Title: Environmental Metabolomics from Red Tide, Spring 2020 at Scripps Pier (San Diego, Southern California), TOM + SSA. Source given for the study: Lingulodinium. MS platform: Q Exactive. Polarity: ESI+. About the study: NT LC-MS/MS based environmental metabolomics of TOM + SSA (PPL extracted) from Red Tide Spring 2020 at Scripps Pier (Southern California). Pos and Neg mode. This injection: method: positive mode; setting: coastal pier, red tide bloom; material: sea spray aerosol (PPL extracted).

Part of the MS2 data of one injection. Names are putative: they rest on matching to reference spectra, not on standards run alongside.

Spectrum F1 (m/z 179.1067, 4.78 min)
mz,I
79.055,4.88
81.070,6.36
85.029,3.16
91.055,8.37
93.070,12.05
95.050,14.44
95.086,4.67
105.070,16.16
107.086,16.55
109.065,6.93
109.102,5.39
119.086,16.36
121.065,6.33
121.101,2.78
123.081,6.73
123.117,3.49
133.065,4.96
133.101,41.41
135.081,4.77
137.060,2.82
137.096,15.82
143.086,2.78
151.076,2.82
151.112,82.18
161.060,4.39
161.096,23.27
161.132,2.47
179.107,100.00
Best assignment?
Fragments: 151.112 C10H15O+, 133.101 C10H13+. The ion is C11H15O2+. May be an in-source fragment. (p = 1.00)

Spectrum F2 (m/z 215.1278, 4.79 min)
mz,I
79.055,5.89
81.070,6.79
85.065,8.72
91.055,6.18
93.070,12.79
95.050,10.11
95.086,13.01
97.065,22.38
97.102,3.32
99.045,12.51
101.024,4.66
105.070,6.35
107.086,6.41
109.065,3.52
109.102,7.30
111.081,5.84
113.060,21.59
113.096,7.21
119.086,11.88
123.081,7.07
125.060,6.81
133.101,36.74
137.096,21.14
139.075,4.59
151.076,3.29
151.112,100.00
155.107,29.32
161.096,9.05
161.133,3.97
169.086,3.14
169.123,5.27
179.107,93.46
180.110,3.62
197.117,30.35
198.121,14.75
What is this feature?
The ion is C11H19O4+. May be an in-source fragment. (p = 1.00)

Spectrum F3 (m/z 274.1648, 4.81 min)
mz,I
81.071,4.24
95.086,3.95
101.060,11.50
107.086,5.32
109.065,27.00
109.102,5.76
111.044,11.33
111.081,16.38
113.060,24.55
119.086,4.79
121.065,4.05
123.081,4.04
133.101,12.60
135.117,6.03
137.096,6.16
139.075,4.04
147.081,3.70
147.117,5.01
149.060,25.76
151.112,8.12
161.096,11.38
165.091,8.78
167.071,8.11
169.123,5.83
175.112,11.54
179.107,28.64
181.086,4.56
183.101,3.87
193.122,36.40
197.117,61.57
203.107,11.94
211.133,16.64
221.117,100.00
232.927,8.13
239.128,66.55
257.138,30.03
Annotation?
Peaks explained: 239.128 C13H19O4+, 221.117 C13H17O3+. C13H24NO5+; most likely C13H20O5 as [M+NH4]+. No structure assigned. (p = 0.94).
Candidates for C13H20O5 [M+NH4]+, with the chance of each: CC1CC(C)(C2OC(=O)C(C)C(O)C2C)OC1=O 0.37 | CC(=O)C1(C)CC2(O)CC(C)(C(C)=O)OC2(C)O1 0.08 | not listed 0.55

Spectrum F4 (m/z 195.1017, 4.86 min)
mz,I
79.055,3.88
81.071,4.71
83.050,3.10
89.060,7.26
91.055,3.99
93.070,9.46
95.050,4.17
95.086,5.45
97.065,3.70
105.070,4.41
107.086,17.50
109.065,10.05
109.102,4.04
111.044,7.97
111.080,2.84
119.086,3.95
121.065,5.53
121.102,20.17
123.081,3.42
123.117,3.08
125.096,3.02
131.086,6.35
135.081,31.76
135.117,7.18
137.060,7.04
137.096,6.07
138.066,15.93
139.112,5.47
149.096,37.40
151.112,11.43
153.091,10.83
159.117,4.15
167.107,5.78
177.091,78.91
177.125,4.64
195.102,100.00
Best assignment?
Fragment formulas: 177.091 C11H13O2+, 149.096 C10H13O+, 135.081 C9H11O+. The ion is C11H15O3+. (p = 1.00)

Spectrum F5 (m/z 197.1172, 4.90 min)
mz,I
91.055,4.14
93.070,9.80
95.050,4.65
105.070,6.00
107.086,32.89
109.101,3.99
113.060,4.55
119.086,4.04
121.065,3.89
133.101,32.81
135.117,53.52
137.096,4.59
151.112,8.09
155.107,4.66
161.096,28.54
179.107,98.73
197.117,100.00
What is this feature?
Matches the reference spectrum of Loliolide. Formula C11H16O3, ion [M+H]+, structure CC1(C)CC(O)CC2(C)OC(=O)C=C12.

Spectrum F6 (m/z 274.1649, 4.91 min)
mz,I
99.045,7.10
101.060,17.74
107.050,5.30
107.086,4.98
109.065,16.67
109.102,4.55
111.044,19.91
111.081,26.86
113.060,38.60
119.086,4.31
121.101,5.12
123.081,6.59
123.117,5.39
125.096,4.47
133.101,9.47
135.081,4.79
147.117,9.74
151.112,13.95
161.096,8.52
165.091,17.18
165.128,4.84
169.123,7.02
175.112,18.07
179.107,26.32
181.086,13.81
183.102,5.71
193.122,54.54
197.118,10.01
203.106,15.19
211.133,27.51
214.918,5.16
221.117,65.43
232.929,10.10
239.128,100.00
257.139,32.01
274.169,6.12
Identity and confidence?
The ion is C13H24NO5+. (p = 1.00)

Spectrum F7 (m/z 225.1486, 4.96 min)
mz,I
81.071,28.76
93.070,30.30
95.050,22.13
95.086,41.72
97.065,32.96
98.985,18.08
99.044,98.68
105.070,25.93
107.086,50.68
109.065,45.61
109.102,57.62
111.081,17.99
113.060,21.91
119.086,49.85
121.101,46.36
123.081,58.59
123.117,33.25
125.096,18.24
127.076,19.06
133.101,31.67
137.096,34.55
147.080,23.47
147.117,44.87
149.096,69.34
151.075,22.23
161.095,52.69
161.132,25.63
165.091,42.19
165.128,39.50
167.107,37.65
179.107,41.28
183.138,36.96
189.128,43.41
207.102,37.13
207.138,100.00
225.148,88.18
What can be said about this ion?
Fragment formulas: 207.138 C13H19O2+, 99.044 C5H7O2+. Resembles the [M+H]+ spectrum of 7-methylidene-10-oxo-4-propan-2-ylundec-5-enoic acid (C=C(C=CC(CCC(=O)O)C(C)C)CCC(C)=O, m/z 253.1798); the precursor differs by -C2H4. 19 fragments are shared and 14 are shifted. That gives C13H20O3 ([M+H]+). The link is tentative.

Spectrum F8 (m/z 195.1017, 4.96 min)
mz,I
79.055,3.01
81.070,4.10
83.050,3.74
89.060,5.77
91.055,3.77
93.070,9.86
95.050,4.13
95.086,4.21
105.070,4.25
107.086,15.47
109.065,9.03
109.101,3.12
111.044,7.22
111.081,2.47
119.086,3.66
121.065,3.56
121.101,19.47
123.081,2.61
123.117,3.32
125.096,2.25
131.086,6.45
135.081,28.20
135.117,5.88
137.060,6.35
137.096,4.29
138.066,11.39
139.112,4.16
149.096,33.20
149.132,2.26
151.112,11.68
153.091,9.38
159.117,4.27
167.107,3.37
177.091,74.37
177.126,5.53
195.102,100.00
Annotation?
Fragments: 177.091 C11H13O2+, 149.096 C10H13O+. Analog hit: Terrecyclic Acid | C=C1C(=O)CC2C3CCC(C(=O)O)C12CC3(C)C | [M+H]+ | delta -54.0470 | -C4H6. (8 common, 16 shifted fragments) Likely C11H14O3, observed as [M+H]+. The scaffold is a hypothesis.

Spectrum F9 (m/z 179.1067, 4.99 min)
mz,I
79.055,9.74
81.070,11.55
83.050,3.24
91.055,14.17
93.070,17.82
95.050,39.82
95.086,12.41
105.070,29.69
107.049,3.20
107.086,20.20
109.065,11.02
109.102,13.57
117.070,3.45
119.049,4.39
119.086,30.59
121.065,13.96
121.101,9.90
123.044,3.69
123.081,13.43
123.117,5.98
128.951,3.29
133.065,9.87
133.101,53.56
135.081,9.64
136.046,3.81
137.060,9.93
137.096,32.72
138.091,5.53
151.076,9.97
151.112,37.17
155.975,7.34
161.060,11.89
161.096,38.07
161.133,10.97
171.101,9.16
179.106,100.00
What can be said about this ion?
Fragments: 161.096 C11H13O+, 151.112 C10H15O+, 133.101 C10H13+, 95.050 C6H7O+. The ion is C11H15O2+. (p = 1.00)

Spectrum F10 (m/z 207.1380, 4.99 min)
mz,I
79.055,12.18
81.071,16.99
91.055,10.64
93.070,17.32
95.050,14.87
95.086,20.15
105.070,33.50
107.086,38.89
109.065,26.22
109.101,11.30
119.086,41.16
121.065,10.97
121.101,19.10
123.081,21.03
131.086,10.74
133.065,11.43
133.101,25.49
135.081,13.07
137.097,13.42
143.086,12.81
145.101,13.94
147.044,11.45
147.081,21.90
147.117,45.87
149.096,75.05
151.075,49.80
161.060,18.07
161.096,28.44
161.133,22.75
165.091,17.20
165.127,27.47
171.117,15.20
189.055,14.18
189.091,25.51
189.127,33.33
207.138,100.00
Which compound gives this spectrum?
Fragments: 151.075 C9H11O2+, 149.096 C10H13O+, 147.117 C11H15+. The ion is C13H19O2+. (p = 1.00)

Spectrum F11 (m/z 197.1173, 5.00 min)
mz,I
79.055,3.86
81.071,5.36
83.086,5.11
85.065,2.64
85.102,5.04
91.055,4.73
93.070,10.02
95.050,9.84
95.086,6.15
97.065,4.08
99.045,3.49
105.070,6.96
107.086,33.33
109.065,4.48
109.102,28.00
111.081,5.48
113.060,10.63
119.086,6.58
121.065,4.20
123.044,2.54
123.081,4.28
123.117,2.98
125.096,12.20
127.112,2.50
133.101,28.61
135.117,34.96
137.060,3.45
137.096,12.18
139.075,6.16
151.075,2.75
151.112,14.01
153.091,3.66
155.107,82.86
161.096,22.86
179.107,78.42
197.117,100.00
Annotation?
Fragments: 179.107 C11H15O2+, 155.107 C9H15O2+, 135.117 C10H15+. The ion is C11H17O3+. (p = 1.00)

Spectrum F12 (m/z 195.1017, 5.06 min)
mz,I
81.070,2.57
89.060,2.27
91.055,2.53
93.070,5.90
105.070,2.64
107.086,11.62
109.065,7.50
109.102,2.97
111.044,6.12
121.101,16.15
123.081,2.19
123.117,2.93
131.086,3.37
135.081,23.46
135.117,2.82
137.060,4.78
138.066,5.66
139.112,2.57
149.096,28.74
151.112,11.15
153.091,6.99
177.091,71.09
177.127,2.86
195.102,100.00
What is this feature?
Level 3: related to the [M+H]+ ion of Terrecyclic Acid, C=C1C(=O)CC2C3CCC(C(=O)O)C12CC3(C)C, with -C4H6 (-54.0470 Da). 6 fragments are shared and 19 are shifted. Likely C11H14O3, observed as [M+H]+. The link is tentative.

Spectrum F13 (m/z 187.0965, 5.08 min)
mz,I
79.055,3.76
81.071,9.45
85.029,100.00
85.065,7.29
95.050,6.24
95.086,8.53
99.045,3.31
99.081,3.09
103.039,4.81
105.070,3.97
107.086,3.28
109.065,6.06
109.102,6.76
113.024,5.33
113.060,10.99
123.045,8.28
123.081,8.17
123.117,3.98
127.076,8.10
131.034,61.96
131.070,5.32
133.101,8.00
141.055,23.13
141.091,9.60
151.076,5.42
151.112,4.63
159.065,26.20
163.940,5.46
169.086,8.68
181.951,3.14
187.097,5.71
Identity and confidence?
The ion is C9H15O4+. (p = 1.00)

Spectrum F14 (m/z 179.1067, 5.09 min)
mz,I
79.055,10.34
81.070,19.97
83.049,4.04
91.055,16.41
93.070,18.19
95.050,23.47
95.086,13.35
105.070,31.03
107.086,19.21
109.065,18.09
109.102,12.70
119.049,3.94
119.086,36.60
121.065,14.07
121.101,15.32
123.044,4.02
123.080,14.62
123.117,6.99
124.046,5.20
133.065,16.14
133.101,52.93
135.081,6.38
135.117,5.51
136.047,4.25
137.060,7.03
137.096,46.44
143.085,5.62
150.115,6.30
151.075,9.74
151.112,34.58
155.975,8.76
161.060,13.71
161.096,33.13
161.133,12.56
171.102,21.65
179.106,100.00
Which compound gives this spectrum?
Main product ions: 137.096 C9H13O+, 133.101 C10H13+, 119.086 C9H11+. The ion is C11H15O2+. (p = 1.00)

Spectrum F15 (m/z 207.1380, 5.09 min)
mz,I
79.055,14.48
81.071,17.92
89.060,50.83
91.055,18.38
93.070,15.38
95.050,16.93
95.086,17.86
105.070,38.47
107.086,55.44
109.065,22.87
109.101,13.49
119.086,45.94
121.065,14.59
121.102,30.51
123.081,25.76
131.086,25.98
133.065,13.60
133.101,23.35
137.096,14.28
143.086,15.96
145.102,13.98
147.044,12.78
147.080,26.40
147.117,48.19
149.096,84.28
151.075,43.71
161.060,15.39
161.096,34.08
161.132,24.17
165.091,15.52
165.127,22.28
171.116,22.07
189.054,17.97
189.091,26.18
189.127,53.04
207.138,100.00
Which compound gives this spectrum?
Assigned ions: 189.127 C13H17O+, 149.096 C10H13O+, 107.086 C8H11+. The ion is C13H19O2+. (p = 1.00)

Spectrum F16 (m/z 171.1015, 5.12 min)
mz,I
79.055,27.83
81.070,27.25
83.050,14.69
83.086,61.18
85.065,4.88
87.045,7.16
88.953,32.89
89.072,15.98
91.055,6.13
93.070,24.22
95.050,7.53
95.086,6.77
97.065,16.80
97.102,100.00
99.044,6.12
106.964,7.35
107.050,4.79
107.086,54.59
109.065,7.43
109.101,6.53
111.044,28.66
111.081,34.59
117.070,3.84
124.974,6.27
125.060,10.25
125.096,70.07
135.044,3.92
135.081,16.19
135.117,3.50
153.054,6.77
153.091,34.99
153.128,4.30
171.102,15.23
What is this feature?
Fragment formulas: 125.096 C8H13O+, 97.102 C7H13+. The ion is C9H15O3+. (p = 1.00)

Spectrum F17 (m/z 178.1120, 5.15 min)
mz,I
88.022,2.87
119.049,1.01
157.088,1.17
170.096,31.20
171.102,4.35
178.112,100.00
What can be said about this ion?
Unknown.

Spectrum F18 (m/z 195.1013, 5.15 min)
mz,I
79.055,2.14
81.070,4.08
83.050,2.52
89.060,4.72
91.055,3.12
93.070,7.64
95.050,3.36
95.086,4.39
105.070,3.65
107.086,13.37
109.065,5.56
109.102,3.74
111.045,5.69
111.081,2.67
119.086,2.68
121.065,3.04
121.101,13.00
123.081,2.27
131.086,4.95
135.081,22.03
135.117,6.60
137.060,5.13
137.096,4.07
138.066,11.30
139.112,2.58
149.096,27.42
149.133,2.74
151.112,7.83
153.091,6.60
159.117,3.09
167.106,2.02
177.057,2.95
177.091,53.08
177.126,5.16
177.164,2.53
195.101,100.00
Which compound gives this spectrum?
Peaks explained: 177.091 C11H13O2+, 149.096 C10H13O+, 135.081 C9H11O+. The ion is C11H15O3+. (p = 1.00)
